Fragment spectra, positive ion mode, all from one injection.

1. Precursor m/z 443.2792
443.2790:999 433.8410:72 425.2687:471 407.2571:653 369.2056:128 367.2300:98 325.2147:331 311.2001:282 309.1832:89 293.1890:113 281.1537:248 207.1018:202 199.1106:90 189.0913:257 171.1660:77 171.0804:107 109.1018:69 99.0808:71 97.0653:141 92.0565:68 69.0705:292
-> Ion formula C27H39O5+; adduct and structure open. Eluted at 4.4 min.
Peak formulas, by exact mass: m/z 69.0705 C5H9+; m/z 97.0653 C6H9O+; m/z 99.0808 C6H11O+; m/z 109.1018 C8H13+; m/z 171.0804 C12H11O+; m/z 189.0913 C12H13O2+; m/z 207.1018 C12H15O3+; m/z 281.1537 C19H21O2+; m/z 293.1890 C21H25O+; m/z 311.2001 C21H27O2+; m/z 369.2056 C23H29O4+ (C4H10O lost); m/z 407.2571 C27H35O3+ (2 H2O lost); m/z 425.2687 C27H37O4+ (H2O lost); m/z 443.2790 precursor

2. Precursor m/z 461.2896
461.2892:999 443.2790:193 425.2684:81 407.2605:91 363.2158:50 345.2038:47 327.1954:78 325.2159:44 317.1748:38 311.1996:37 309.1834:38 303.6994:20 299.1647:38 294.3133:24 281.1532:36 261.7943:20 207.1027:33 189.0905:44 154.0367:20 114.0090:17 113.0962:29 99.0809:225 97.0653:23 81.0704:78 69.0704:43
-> Ion formula C27H41O6+; adduct and structure open. Class: Steroids and steroid derivatives. Eluted at 4.4 min.
Peak formulas, by exact mass: m/z 69.0704 C5H9+; m/z 81.0704 C6H9+; m/z 97.0653 C6H9O+; m/z 99.0809 C6H11O+; m/z 113.0962 C7H13O+; m/z 189.0905 C12H13O2+; m/z 207.1027 C12H15O3+; m/z 299.1647 C19H23O3+; m/z 311.1996 C21H27O2+; m/z 317.1748 C19H25O4+; m/z 325.2159 C22H29O2+; m/z 327.1954 C21H27O3+; m/z 363.2158 C21H31O5+ (C6H10O lost); m/z 407.2605 C27H35O3+ (3 H2O lost); m/z 425.2684 C27H37O4+ (2 H2O lost); m/z 443.2790 C27H39O5+ (H2O lost); m/z 461.2892 precursor

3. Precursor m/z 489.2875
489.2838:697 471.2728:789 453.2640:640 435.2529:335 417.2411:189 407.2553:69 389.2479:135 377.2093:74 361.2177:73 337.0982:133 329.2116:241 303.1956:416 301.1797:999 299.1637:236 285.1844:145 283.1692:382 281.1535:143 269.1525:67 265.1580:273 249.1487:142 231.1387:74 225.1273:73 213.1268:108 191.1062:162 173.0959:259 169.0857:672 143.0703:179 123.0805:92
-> Ion formula C28H41O7+; adduct and structure open. Class: Steroids and steroid derivatives. Eluted at 4.5 min.
Peak formulas, by exact mass: m/z 123.0805 C8H11O+; m/z 143.0703 C7H11O3+; m/z 169.0857 C9H13O3+; m/z 173.0959 C12H13O+; m/z 191.1062 C12H15O2+; m/z 213.1268 C15H17O+; m/z 225.1273 C16H17O+; m/z 231.1387 C15H19O2+; m/z 249.1487 C15H21O3+; m/z 265.1580 C19H21O+; m/z 269.1525 C18H21O2+; m/z 281.1535 C19H21O2+; m/z 283.1692 C19H23O2+; m/z 285.1844 C19H25O2+; m/z 299.1637 C19H23O3+; m/z 301.1797 C19H25O3+; m/z 303.1956 C19H27O3+; m/z 329.2116 C21H29O3+; m/z 361.2177 C25H29O2+; m/z 389.2479 C27H33O2+; m/z 417.2411 C28H33O3+ (H8O4 lost); m/z 435.2529 C28H35O4+ (3 H2O lost); m/z 453.2640 C28H37O5+ (2 H2O lost); m/z 471.2728 C28H39O6+ (H2O lost); m/z 489.2838 precursor
Ranked candidates for C28H42O8 [M+H-H2O]+: CC1C(=O)OCC1CC(O)C(C)(O)C1CCC2(O)C3=CC(=O)C4CC(O)C(O)CC4(C)C3CCC12C 0.22; none of these 0.78

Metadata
Species: Siderasis fuscata
Instrument: Orbitrap Fusion
Study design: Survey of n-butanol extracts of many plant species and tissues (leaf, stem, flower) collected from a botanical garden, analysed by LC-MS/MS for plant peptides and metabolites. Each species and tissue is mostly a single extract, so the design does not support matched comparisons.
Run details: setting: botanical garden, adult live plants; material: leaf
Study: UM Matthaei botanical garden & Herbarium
Tags: Plant peptides
